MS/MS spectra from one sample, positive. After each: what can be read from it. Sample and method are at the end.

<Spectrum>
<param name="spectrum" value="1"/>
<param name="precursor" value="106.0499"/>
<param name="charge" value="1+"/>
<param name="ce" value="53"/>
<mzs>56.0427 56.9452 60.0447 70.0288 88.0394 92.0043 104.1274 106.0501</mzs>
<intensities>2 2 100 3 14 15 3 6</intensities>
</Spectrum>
Ion formula C3H8NO3+; adduct and structure open. It comes off at 13.5 min.
Fragment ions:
- 60.0447 C2H6NO+
- 88.0394 C3H6NO2+
- 106.0501 C3H8NO3+ precursor

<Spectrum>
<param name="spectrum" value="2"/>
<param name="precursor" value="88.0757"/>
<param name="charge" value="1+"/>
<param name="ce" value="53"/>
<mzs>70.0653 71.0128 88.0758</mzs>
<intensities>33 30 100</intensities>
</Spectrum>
Likely formula C4H9NO ([M+H]+, ion C4H10NO+). It comes off at 13.7 min.
Structure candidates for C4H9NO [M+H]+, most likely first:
- 2-(1-Aziridinyl)ethanol, OCCN1CC1 (0.15)
- pyrrolidin-3-ol, OC1CCNC1 (0.06)
- Morpholine, C1COCCN1 (0.06)
- 3-aminobutan-2-one, CC(=O)C(C)N (0.04)
- other (0.69)
Fragment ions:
- 70.0653 C4H8N+
- 88.0758 C4H10NO+ precursor

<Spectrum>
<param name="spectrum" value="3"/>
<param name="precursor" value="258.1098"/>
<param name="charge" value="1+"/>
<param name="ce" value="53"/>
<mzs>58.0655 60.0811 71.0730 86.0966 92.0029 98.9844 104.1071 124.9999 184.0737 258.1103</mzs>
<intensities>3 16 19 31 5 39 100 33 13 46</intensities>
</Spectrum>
Putatively Glycero-3-phosphocholine (C8H20NO6P, [M+H]+): [N+](C)(C)(C)CCOP(=O)([O-])OCC(O)CO. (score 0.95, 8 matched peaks). It comes off at 14.5 min.
Fragment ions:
- 58.0655 C3H8N+
- 60.0811 C3H10N+
- 86.0966 C5H12N+
- 98.9844 H4O4P+
- 104.1071 C5H14NO+
- 124.9999 C2H6O4P+
- 184.0737 C5H15NO4P+
- 258.1103 C8H21NO6P+ precursor

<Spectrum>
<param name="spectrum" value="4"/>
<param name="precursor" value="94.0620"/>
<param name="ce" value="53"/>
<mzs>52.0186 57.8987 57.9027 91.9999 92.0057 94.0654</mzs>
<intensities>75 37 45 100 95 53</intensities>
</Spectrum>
No annotation. It comes off at 15.0 min.

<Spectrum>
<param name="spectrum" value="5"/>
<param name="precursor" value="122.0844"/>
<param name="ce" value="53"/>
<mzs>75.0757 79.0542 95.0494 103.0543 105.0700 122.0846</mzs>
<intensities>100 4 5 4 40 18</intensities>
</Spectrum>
No annotation. It comes off at 13.2 min.

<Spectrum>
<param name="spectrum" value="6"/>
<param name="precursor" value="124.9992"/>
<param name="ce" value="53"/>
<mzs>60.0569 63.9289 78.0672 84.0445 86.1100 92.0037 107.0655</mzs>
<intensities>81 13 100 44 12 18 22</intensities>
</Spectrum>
Unknown. It comes off at 13.4 min.

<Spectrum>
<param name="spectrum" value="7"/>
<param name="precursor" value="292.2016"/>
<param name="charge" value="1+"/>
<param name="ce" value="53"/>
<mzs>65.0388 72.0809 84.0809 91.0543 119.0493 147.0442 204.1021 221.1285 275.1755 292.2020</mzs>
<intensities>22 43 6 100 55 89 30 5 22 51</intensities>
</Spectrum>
Likely formula C16H25N3O2 ([M+H]+, ion C16H26N3O2+). It comes off at 15.4 min.
Structure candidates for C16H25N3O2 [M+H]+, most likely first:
- NCCCCNCCCNC(=O)C=Cc1ccc(O)cc1 (in silico) (0.19)
- p-Coumaroyl spermidine, NCCCNCCCCNC(=O)C=Cc1ccc(O)cc1 (0.13)
- other (0.68)
Fragment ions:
- 65.0388 C5H5+
- 72.0809 C4H10N+
- 84.0809 C5H10N+
- 91.0543 C7H7+
- 119.0493 C8H7O+
- 147.0442 C9H7O2+
- 204.1021 C12H14NO2+
- 221.1285 C12H17N2O2+
- 275.1755 C16H23N2O2+
- 292.2020 C16H26N3O2+ precursor

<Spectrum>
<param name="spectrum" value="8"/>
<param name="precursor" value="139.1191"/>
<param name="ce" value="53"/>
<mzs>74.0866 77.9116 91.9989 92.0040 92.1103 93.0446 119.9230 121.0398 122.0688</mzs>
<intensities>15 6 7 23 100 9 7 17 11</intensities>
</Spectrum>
Unassigned. It comes off at 14.1 min.

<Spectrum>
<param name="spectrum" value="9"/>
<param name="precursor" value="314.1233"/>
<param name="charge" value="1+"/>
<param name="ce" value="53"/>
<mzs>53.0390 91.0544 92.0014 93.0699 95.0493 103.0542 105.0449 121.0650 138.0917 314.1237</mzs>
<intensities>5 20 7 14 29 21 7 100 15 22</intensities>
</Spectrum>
Ion formula C14H20NO7+; adduct and structure open. It comes off at 12.8 min.
Fragment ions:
- 53.0390 C4H5+
- 91.0544 C7H7+
- 93.0699 C7H9+
- 95.0493 C6H7O+
- 103.0542 C8H7+
- 121.0650 C8H9O+
- 138.0917 C8H12NO+
- 314.1237 C14H20NO7+ precursor

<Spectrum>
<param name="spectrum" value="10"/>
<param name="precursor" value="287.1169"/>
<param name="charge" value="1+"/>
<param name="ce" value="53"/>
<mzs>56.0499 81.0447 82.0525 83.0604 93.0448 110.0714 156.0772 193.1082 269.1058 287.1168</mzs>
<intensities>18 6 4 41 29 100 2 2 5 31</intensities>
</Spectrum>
Likely formula C11H18N4O3S ([M+H]+, ion C11H19N4O3S+). Class: Carboxylic acids and derivatives. It comes off at 14.4 min.
Structure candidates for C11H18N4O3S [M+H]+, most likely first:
- Histidylmethionine, CSCCC(NC(=O)C(N)Cc1c[nH]cn1)C(=O)O (0.30)
- methionylhistidine, CSCCC(N)C(=O)NC(Cc1cnc[nH]1)C(=O)O (0.05)
- other (0.65)
Fragment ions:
- 56.0499 C3H6N+
- 81.0447 C4H5N2+
- 83.0604 C4H7N2+
- 93.0448 C5H5N2+
- 110.0714 C5H8N3+
- 287.1168 C11H19N4O3S+ precursor

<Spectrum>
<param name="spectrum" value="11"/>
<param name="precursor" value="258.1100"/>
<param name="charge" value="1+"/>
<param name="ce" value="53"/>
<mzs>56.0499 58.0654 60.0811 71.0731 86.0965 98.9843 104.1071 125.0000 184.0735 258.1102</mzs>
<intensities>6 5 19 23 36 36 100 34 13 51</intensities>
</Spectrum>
C8H21NO6P, seen as [M]+. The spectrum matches Glycero-3-phosphocholine, C[N+](C)(C)CCOP(=O)(O)OCC(O)CO (MSI level 2). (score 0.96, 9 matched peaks). It comes off at 13.8 min.
Fragment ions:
- 56.0499 C3H6N+
- 58.0654 C3H8N+ dimethyliminium
- 60.0811 C3H10N+ protonated trimethylamine
- 86.0965 C5H12N+
- 98.9843 H4O4P+
- 104.1071 C5H14NO+ choline
- 125.0000 C2H6O4P+
- 184.0735 C5H15NO4P+ phosphocholine head group
- 258.1102 C8H21NO6P+ precursor

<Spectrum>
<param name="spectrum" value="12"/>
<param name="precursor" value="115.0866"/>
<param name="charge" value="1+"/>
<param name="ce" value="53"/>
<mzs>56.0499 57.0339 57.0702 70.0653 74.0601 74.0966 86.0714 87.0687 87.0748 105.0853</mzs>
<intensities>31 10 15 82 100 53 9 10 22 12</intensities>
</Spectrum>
Ion formula C5H11N2O+; adduct and structure open. It comes off at 14.3 min.
Fragment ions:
- 56.0499 C3H6N+
- 57.0339 C3H5O+
- 57.0702 C4H9+
- 70.0653 C4H8N+
- 74.0601 C3H8NO+

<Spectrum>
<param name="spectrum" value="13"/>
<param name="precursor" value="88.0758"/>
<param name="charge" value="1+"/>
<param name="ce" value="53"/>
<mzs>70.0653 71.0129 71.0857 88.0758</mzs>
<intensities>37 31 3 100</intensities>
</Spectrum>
Likely formula C4H9NO ([M+H]+, ion C4H10NO+). It comes off at 13.2 min.
Structure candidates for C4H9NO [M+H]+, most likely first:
- 2-(1-Aziridinyl)ethanol, OCCN1CC1 (0.32)
- pyrrolidin-3-ol, OC1CCNC1 (0.06)
- 3-aminobutan-2-one, CC(=O)C(C)N (0.05)
- other (0.57)
Fragment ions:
- 70.0653 C4H8N+
- 88.0758 C4H10NO+ precursor

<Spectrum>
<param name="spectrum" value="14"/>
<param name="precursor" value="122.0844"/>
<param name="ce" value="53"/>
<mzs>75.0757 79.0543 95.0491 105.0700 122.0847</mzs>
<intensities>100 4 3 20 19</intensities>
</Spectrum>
No annotation. It comes off at 15.1 min.

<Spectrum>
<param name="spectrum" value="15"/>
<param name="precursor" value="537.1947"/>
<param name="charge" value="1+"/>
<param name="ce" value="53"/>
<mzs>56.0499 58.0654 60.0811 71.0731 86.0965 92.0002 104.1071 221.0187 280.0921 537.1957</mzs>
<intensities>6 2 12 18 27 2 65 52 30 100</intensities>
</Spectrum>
Ion formula C16H40N2NaO12P2+; adduct and structure open. Class: Glycerophospholipids. It comes off at 13.4 min.
Structure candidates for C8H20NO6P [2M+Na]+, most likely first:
- Glycero-3-phosphocholine, C[N+](C)(C)CCOP(=O)([O-])OCC(O)CO (0.30)
- other (0.70)
Fragment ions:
- 56.0499 C3H6N+
- 60.0811 C3H10N+
- 86.0965 C5H12N+
- 104.1071 C5H14NO+
- 280.0921 C8H20NNaO6P+
- 537.1957 C16H40N2NaO12P2+ precursor

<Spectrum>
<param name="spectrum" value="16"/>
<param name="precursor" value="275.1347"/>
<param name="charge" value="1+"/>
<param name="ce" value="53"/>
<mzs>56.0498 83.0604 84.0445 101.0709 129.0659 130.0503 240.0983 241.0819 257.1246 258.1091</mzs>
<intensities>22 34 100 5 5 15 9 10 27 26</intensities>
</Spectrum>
Likely formula C10H18N4O5 ([M+H]+, ion C10H19N4O5+). Class: Carboxylic acids and derivatives. It comes off at 13.7 min.
Structure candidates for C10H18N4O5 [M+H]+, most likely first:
- H-Gln-Gln-OH, NC(=O)CCC(N)C(=O)NC(CCC(N)=O)C(=O)O (0.18)
- Glutaminyl-Gamma-glutamate, NC(=O)CCC(N)C(=O)NC(=O)CCC(N)C(=O)O (0.03)
- other (0.79)
Fragment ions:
- 56.0498 C3H6N+
- 83.0604 C4H7N2+
- 84.0445 C4H6NO+
- 101.0709 C4H9N2O+
- 129.0659 C5H9N2O2+
- 130.0503 C5H8NO3+
- 240.0983 C10H14N3O4+
- 257.1246 C10H17N4O4+
- 258.1091 C10H16N3O5+

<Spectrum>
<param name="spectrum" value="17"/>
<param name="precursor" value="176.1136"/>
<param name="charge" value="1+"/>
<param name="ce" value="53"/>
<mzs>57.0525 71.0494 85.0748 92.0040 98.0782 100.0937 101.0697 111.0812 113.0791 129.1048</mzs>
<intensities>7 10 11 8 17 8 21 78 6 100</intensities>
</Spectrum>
Unassigned. It comes off at 14.3 min.

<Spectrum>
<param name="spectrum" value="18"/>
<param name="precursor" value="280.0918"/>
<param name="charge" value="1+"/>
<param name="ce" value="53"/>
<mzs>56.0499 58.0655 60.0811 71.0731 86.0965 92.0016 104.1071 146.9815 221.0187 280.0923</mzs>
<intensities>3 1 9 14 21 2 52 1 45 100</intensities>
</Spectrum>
Level 2: Glycero-3-phosphocholine | C8H20NO6P | [M+Na]+ | C[N+](C)(C)CCOP(=O)([O-])OCC(O)CO. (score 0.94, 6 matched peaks) May be an in-source fragment of scan 15. It comes off at 13.4 min.
Fragment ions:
- 58.0655 C3H8N+ dimethyliminium
- 60.0811 C3H10N+ protonated trimethylamine
- 86.0965 C5H12N+
- 104.1071 C5H14NO+ choline
- 146.9815 C2H5NaO4P+
- 221.0187 C5H11NaO6P+
- 280.0923 C8H20NNaO6P+ precursor

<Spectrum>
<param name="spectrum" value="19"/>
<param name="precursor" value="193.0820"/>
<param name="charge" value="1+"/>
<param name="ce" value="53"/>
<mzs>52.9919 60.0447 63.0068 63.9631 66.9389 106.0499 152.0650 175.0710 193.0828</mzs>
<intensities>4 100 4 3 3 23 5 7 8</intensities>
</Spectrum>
Ion formula C6H13N2O5+; adduct and structure open. Class: Carboxylic acids and derivatives. May be an in-source fragment. It comes off at 13.9 min.
Fragment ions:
- 60.0447 C2H6NO+
- 63.0068 CH3O3+
- 106.0499 C3H8NO3+
- 175.0710 C6H11N2O4+
- 193.0828 C6H13N2O5+ precursor

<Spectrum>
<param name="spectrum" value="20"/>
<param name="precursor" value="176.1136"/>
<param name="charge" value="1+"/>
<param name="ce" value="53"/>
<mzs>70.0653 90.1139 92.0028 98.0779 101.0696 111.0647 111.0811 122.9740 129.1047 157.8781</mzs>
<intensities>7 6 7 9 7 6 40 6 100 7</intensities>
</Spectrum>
Unknown. It comes off at 13.5 min.

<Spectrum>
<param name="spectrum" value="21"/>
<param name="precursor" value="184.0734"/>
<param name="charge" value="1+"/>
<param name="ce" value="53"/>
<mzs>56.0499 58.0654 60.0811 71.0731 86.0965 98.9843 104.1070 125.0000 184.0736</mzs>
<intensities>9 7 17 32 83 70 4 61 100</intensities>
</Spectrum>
Ion formula C5H15NO4P+; adduct and structure open. It comes off at 14.7 min.
Fragment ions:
- 56.0499 C3H6N+
- 58.0654 C3H8N+
- 60.0811 C3H10N+
- 86.0965 C5H12N+
- 98.9843 H4O4P+
- 104.1070 C5H14NO+
- 125.0000 C2H6O4P+
- 184.0736 C5H15NO4P+ precursor

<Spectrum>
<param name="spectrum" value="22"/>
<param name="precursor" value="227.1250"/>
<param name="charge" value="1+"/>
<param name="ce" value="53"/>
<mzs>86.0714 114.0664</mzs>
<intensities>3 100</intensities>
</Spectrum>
Ion formula C8H15N6O2+; adduct and structure open. It comes off at 13.1 min.
Fragment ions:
- 114.0664 C4H8N3O+

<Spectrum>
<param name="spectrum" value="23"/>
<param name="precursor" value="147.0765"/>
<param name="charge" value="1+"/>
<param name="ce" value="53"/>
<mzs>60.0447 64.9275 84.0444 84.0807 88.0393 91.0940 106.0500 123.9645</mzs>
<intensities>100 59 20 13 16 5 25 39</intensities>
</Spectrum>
Ion formula C5H11N2O3+; adduct and structure open. Class: Carboxylic acids and derivatives. It comes off at 13.5 min.
Fragment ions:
- 60.0447 C2H6NO+
- 84.0444 C4H6NO+
- 88.0393 C3H6NO2+
- 106.0500 C3H8NO3+

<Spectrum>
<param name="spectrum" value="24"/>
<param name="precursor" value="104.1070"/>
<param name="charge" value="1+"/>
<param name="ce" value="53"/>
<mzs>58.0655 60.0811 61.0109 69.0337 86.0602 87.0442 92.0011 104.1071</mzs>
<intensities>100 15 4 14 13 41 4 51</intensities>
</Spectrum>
Choline, C[N+](C)(C)CCO; C5H14NO, [M]+. No standard was run. Class: Organonitrogen compounds. It comes off at 14.9 min.
Structure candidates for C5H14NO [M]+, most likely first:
- Choline, C[N+](C)(C)CCO (0.94)
- other (0.06)
Fragment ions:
- 58.0655 C3H8N+ dimethyliminium
- 60.0811 C3H10N+ protonated trimethylamine
- 104.1071 C5H14NO+ precursor

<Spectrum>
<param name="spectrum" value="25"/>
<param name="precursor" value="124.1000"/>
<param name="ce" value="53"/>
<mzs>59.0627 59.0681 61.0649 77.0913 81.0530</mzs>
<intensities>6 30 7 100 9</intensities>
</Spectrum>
Unassigned. It comes off at 13.8 min.

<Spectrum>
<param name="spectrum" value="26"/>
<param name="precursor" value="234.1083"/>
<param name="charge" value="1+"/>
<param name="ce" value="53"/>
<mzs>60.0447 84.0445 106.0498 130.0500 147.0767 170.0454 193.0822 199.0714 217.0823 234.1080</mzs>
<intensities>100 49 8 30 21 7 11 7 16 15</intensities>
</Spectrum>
Likely formula C8H15N3O5 ([M+H]+, ion C8H16N3O5+). Class: Carboxylic acids and derivatives. It comes off at 14.0 min.
Structure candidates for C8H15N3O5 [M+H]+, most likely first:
- Ser-Gln, NC(=O)CCC(NC(=O)C(N)CO)C(=O)O (0.31)
- Serinyl-Gamma-glutamate, NC(CCC(=O)NC(=O)C(N)CO)C(=O)O (0.04)
- other (0.65)
Fragment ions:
- 60.0447 C2H6NO+
- 84.0445 C4H6NO+
- 106.0498 C3H8NO3+
- 130.0500 C5H8NO3+
- 147.0767 C5H11N2O3+
- 170.0454 C7H8NO4+
- 193.0822 C6H13N2O5+
- 199.0714 C8H11N2O4+
- 217.0823 C8H13N2O5+
- 234.1080 C8H16N3O5+ precursor

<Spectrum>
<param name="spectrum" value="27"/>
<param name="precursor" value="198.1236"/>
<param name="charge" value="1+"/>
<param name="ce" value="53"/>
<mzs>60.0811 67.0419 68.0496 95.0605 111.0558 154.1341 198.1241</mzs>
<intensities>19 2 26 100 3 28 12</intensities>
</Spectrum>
Ion formula C9H16N3O2+; adduct and structure open. Class: Carboxylic acids and derivatives. It comes off at 14.8 min.
Fragment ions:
- 60.0811 C3H10N+
- 68.0496 C4H6N+
- 95.0605 C5H7N2+
- 154.1341 C8H16N3+
- 198.1241 C9H16N3O2+ precursor

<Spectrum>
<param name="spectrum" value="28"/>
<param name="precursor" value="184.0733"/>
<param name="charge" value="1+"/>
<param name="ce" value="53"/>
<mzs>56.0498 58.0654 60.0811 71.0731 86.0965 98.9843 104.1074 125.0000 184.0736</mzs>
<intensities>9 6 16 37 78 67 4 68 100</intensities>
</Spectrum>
Ion formula C5H15NO4P+; adduct and structure open. It comes off at 13.4 min.
Fragment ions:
- 56.0498 C3H6N+
- 58.0654 C3H8N+
- 60.0811 C3H10N+
- 86.0965 C5H12N+
- 98.9843 H4O4P+
- 104.1074 C5H14NO+
- 125.0000 C2H6O4P+
- 184.0736 C5H15NO4P+ precursor

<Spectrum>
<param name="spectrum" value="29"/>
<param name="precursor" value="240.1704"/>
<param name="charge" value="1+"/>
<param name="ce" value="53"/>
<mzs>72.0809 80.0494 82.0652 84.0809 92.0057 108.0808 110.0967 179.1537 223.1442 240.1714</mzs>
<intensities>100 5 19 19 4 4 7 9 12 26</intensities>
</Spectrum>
Likely formula C12H21N3O2 ([M+H]+, ion C12H22N3O2+). Class: Pyrroles. It comes off at 15.3 min.
Structure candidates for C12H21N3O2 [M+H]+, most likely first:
- NCCCCNCCCn1cccc1C(=O)O (in silico) (0.14)
- other (0.86)
Fragment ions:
- 72.0809 C4H10N+
- 80.0494 C5H6N+
- 82.0652 C5H8N+
- 84.0809 C5H10N+
- 108.0808 C7H10N+
- 110.0967 C7H12N+
- 179.1537 C11H19N2+
- 223.1442 C12H19N2O2+
- 240.1714 C12H22N3O2+ precursor

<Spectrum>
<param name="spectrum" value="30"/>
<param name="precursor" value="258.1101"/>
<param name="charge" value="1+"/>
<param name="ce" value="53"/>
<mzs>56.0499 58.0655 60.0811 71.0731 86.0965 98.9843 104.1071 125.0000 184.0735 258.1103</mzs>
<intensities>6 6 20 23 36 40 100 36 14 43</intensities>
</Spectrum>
[M]+, C8H21NO6P, OC(CO)COP(=O)(O)OCC[N+](C)(C)C, Glycero-3-phosphocholine [level 2]. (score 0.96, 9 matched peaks). It comes off at 13.4 min.
Fragment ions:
- 56.0499 C3H6N+
- 58.0655 C3H8N+ dimethyliminium
- 60.0811 C3H10N+ protonated trimethylamine
- 86.0965 C5H12N+
- 98.9843 H4O4P+
- 104.1071 C5H14NO+ choline
- 125.0000 C2H6O4P+
- 184.0735 C5H15NO4P+ phosphocholine head group
- 258.1103 C8H21NO6P+ precursor

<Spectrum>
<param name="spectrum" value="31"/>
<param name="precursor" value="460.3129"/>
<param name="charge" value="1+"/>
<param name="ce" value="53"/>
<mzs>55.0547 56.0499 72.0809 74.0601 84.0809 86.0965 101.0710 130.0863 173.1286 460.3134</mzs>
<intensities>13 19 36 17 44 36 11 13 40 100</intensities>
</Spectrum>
Likely formula C21H41N5O6 ([M+H]+, ion C21H42N5O6+). Class: Polypeptides. It comes off at 14.1 min.
Fragment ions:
- 55.0547 C4H7+
- 56.0499 C3H6N+
- 72.0809 C4H10N+
- 74.0601 C3H8NO+
- 84.0809 C5H10N+
- 86.0965 C5H12N+
- 101.0710 C4H9N2O+
- 130.0863 C6H12NO2+
- 173.1286 C8H17N2O2+
- 460.3134 C21H42N5O6+ precursor

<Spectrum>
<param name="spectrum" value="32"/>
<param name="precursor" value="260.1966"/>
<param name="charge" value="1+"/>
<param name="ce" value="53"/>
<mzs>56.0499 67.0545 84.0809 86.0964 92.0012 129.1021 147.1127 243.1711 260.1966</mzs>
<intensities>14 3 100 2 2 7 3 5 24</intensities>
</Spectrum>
C12H25N3O3, seen as [M+H]+. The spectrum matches H-Lys-Leu-OH, CC(C)CC(NC(=O)C(N)CCCCN)C(=O)O (MSI level 2). Regioisomers cannot be ruled out by MS2. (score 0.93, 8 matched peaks). It comes off at 15.4 min.
Fragment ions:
- 56.0499 C3H6N+
- 67.0545 C5H7+
- 84.0809 C5H10N+
- 86.0964 C5H12N+
- 129.1021 C6H13N2O+
- 147.1127 C6H15N2O2+
- 243.1711 C12H23N2O3+
- 260.1966 C12H26N3O3+ precursor

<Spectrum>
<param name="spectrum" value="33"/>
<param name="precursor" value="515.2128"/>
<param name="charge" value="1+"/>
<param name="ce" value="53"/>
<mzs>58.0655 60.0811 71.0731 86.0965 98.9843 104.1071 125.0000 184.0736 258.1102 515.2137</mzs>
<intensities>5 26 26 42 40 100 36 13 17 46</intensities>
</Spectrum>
Ion formula C16H41N2O12P2+; adduct and structure open. Class: Glycerophospholipids. It comes off at 13.4 min.
Structure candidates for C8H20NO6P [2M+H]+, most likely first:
- Glycero-3-phosphocholine, C[N+](C)(C)CCOP(=O)([O-])OCC(O)CO (0.30)
- other (0.70)
Fragment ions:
- 58.0655 C3H8N+
- 60.0811 C3H10N+
- 86.0965 C5H12N+
- 98.9843 H4O4P+
- 104.1071 C5H14NO+
- 125.0000 C2H6O4P+
- 184.0736 C5H15NO4P+
- 258.1102 C8H21NO6P+
- 515.2137 C16H41N2O12P2+ precursor

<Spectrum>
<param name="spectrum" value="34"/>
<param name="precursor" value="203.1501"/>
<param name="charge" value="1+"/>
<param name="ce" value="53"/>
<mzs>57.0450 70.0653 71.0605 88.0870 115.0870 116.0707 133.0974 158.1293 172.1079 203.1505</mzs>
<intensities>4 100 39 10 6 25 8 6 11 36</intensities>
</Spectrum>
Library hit: Symmetric dimethylarginine; C8H18N4O2; [M+H]+; CN=C(NC)NCCCC(N)C(=O)O. Belongs to Organic acids and derivatives / Carboxylic acids and derivatives. It comes off at 14.7 min.
Fragment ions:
- 57.0450 C2H5N2+
- 70.0653 C4H8N+
- 71.0605 C3H7N2+
- 88.0870 C3H10N3+
- 115.0870 C5H11N2O+
- 116.0707 C5H10NO2+
- 133.0974 C5H13N2O2+
- 158.1293 C7H16N3O+
- 172.1079 C7H14N3O2+
- 203.1505 C8H19N4O2+ precursor

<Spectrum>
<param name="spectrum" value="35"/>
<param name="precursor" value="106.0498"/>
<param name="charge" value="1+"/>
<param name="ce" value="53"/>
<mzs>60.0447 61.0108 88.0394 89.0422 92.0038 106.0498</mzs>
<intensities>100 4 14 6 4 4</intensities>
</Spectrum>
Ion formula C3H8NO3+; adduct and structure open. It comes off at 14.6 min.
Fragment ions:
- 60.0447 C2H6NO+
- 88.0394 C3H6NO2+
- 106.0498 C3H8NO3+ precursor

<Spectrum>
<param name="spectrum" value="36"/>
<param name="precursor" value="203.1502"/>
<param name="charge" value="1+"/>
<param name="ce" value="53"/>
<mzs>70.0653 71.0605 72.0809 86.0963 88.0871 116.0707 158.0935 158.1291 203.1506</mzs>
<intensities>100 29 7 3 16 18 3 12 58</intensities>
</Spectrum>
Likely formula C8H18N4O2 ([M+H]+, ion C8H19N4O2+). Class: Carboxylic acids and derivatives. It comes off at 15.1 min.
Fragment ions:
- 70.0653 C4H8N+
- 71.0605 C3H7N2+
- 72.0809 C4H10N+
- 88.0871 C3H10N3+
- 116.0707 C5H10NO2+
- 158.1291 C7H16N3O+
- 203.1506 C8H19N4O2+ precursor

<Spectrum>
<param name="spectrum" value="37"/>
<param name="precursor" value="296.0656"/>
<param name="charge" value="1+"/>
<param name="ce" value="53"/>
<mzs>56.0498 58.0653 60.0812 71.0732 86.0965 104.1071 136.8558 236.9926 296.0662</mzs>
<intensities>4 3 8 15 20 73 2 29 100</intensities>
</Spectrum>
Glycero-3-phosphocholine, C[N+](C)(C)CCOP(=O)([O-])OCC(O)CO; C8H20NO6P, [M+K]+. No standard was run. Class: Glycerophospholipids. It comes off at 13.4 min.
Structure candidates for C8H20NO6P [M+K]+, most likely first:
- Glycero-3-phosphocholine, C[N+](C)(C)CCOP(=O)([O-])OCC(O)CO (0.93)
- other (0.07)
Fragment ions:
- 56.0498 C3H6N+
- 58.0653 C3H8N+ dimethyliminium
- 60.0812 C3H10N+ protonated trimethylamine
- 86.0965 C5H12N+
- 104.1071 C5H14NO+ choline
- 236.9926 C5H11KO6P+
- 296.0662 C8H20KNO6P+ precursor

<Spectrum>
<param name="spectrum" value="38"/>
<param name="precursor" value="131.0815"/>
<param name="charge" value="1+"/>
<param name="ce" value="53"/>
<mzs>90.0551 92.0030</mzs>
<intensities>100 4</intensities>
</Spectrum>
Ion formula C5H11N2O2+; adduct and structure open. Class: Carboxylic acids and derivatives. It comes off at 13.4 min.
Fragment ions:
- 90.0551 C3H8NO2+

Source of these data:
Sample origin: Mus musculus
Instrument: Thermo Q Exactive Orbitrap
Treatment: vehicle (saline)
Material: duodenum intestinal content
Time: 4 h after injection
Sample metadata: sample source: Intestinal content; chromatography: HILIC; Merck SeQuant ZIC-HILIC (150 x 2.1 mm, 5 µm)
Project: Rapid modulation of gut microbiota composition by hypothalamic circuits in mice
